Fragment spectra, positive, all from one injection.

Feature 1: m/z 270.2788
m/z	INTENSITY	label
270.2778	100.0	C17H36NO+ (precursor)
255.0986	5.9
243.2084	6.9
225.1637	4.9
213.2393	7.8
212.2366	26.0	C14H30N+ (C3H6O lost)
164.8696	3.4
162.0759	3.9
147.1174	6.9
103.0943	8.9
102.0903	19.0	C5H12NO+
86.0609	5.8	C4H8NO+
84.0809	9.7	C5H10N+
72.0815	3.0	C4H10N+
70.0637	6.3
67.0535	5.6	C5H7+
58.0655	40.8	C3H8N+
57.0705	10.9	C4H9+
Call: Ion formula C17H36NO+; adduct and structure open. Retention 453 s.

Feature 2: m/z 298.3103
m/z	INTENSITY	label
170.0734	11.1
168.0849	4.9
152.0606	13.7
133.0814	9.8
59.0624	5.9
58.0657	100.0	C3H8N+
57.0701	20.7	C4H9+
57.0572	7.2
Call: Ion formula C19H40NO+; adduct and structure open. Retention 437 s.
Possible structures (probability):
0.16 dimethyl-(2-oxopropyl)-tetradecylazanium, CCCCCCCCCCCCCC[N+](C)(C)CC(C)=O as [M]+
0.04 Tridemorph, CCCCCCCCCCCCCN1CC(C)OC(C)C1 as [M+H]+
0.80 not listed

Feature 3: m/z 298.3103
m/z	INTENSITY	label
161.0834	10.6
153.0728	8.0
144.0805	23.2
115.0525	10.2
110.0730	6.0
105.0682	5.9
91.0536	18.1
84.0805	21.9	C5H10N+
79.0539	17.5	C6H7+
71.0482	14.0	C4H7O+
68.0518	14.8
68.0123	9.5
58.0657	100.0	C3H8N+
57.0561	11.8
55.0542	19.8	C4H7+
Call: Best ion formula, uncertain: C19H40NO+. Retention 448 s.
Possible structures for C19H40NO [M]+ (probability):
0.11 CC(=O)CCCCCCCCCCCCCC[N+](C)(C)C (in silico)
0.89 not listed

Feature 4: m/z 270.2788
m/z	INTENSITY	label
212.0934	8.9
182.0690	26.9
159.0917	10.1
131.0679	8.5
128.0597	11.9
115.0545	26.8
103.0525	14.5
91.0524	14.8
84.0811	23.9	C5H10N+
68.0488	21.8	C4H6N+
58.0649	100.0	C3H8N+
57.0700	36.5	C4H9+
54.0344	12.3	C3H4N+
Call: Ion formula C17H36NO+; adduct and structure open. Retention 441 s.

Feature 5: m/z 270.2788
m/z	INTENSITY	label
212.2365	17.4	C14H30N+ (C3H6O lost)
160.1132	7.0
158.0704	6.5
157.0740	14.2
148.0857	16.8
143.0865	11.7
136.0936	6.6
130.0631	6.0
120.8827	16.1
91.0531	12.0
84.0810	32.8	C5H10N+
72.0792	7.1
70.0648	6.1	C4H8N+
62.0600	12.1	C2H8NO+
59.0680	21.0
58.0658	100.0	C3H8N+
57.0692	14.5	C4H9+
56.0489	6.4	C3H6N+
Call: Ion formula C17H36NO+; adduct and structure open. Retention 440 s.

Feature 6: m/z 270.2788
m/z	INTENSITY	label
170.0855	9.3
104.0478	7.0
91.0548	11.1
72.0802	8.3	C4H10N+
70.0649	6.2	C4H8N+
67.0537	21.6	C5H7+
58.0652	100.0	C3H8N+
57.0691	7.5	C4H9+
57.0578	4.6
56.0495	8.5	C3H6N+
55.0549	7.2	C4H7+
55.0289	12.2
Call: Ion formula C17H36NO+; adduct and structure open. Retention 444 s.

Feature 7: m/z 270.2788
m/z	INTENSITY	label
230.1349	15.9
213.2424	7.0
178.0797	4.7
144.0612	9.6
143.0841	16.5
131.0836	11.6
129.0704	4.7
91.0523	7.9
88.0786	5.8
84.0799	14.9	C5H10N+
80.0484	8.2
72.0806	19.6	C4H10N+
71.0857	11.7	C5H11+
58.0656	100.0	C3H8N+
57.0702	28.1	C4H9+
55.0539	16.8	C4H7+
Call: Ion formula C17H36NO+; adduct and structure open. Retention 444 s.

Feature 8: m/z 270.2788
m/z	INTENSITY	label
211.1098	7.1
173.1308	6.2
167.0820	5.5
159.0901	4.5
149.1057	8.0
145.0754	15.0
142.0650	11.6
123.0921	6.7
117.0499	6.6
106.0756	7.8
102.0903	4.9	C5H12NO+
93.0707	11.5	C7H9+
84.0808	53.9	C5H10N+
71.0841	11.3
70.0656	34.2	C4H8N+
62.9818	10.1
58.0654	100.0	C3H8N+
57.0702	72.5	C4H9+
Call: Ion formula C17H36NO+; adduct and structure open. Retention 453 s.

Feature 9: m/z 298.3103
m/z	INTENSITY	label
198.0978	17.8
186.0764	16.7
167.0737	23.2
164.8710	21.4
141.0697	9.7
139.8838	25.8
133.0997	7.1
120.0803	9.9
97.0079	5.2
96.0893	6.4
84.0800	71.5	C5H10N+
81.0683	12.6
79.0534	28.1	C6H7+
72.0814	31.7	C4H10N+
58.0657	90.6	C3H8N+
57.0699	100.0	C4H9+
57.0326	12.5	C3H5O+
Call: Ion formula C19H40NO+; adduct and structure open. Retention 442 s.
Possible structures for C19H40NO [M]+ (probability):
0.13 dimethyl-(oxiran-2-ylmethyl)-tetradecylazanium, CCCCCCCCCCCCCC[N+](C)(C)CC1CO1
0.87 not listed

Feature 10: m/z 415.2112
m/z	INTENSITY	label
323.1568	12.3
303.2881	8.0
277.9467	6.9
172.0722	5.7
133.0770	10.7
120.0865	6.4
119.0860	100.0	C9H11+
107.0927	5.4
105.0686	13.1
103.0533	19.6	C8H7+
95.0842	9.7
91.0546	61.4	C7H7+
83.0845	13.1	C6H11+
77.0397	10.1
71.0489	7.0	C4H7O+
60.0438	9.1
57.0690	19.3	C4H9+
57.0321	12.6
Call: Ion formula C24H31O6+; adduct and structure open. Retention 445 s.
Possible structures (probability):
0.20 CCc1ccc(C2OC3COC(c4ccc(CC)cc4)OC3C(C(O)CO)O2)cc1 as [M+H]+
0.17 Schizandrin, COc1cc2c(c(OC)c1OC)-c1c(cc(OC)c(OC)c1OC)CC(C)(O)C(C)C2 as [M+H-H2O]+
0.63 not listed

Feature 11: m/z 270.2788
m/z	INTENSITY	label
201.1354	4.7
162.1159	10.7
141.0710	4.2
122.0841	7.8
107.0612	6.3
106.0727	10.9
84.0809	21.0	C5H10N+
71.0858	8.3	C5H11+
70.0650	7.1	C4H8N+
68.0493	10.0	C4H6N+
59.9907	10.2
58.0654	100.0	C3H8N+
57.0702	39.3	C4H9+
57.0573	7.2
56.0498	21.5	C3H6N+
55.0532	11.7	C4H7+
Call: Ion formula C17H36NO+; adduct and structure open. Retention 438 s.

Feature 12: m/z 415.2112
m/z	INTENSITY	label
252.8466	9.8
236.0763	10.1
163.1315	7.8
159.1020	13.6	C8H15O3+
121.0882	8.9
120.0877	22.6
119.0855	100.0	C9H11+
115.0545	7.6	C9H7+
107.0838	8.4
106.0741	7.7
104.0600	12.1
103.0515	14.3
92.0579	16.9
91.0537	36.5	C7H7+
81.0683	13.4
73.0285	25.0	C3H5O2+
59.0495	13.4	C3H7O+
55.0551	11.1	C4H7+
Call: Ion formula C24H31O6+; adduct and structure open. Retention 439 s.
Possible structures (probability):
0.24 Schizandrin, COc1cc2c(c(OC)c1OC)-c1c(cc(OC)c(OC)c1OC)CC(C)(O)C(C)C2 as [M+H-H2O]+
0.12 CCc1ccc(C2OC3COC(c4ccc(CC)cc4)OC3C(C(O)CO)O2)cc1 as [M+H]+
0.64 not listed

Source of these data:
Instrument: 6545 Q-TOF LC/MS
Method: Agilent 6545 Q-TOF LC/MS
Run type: blank
Data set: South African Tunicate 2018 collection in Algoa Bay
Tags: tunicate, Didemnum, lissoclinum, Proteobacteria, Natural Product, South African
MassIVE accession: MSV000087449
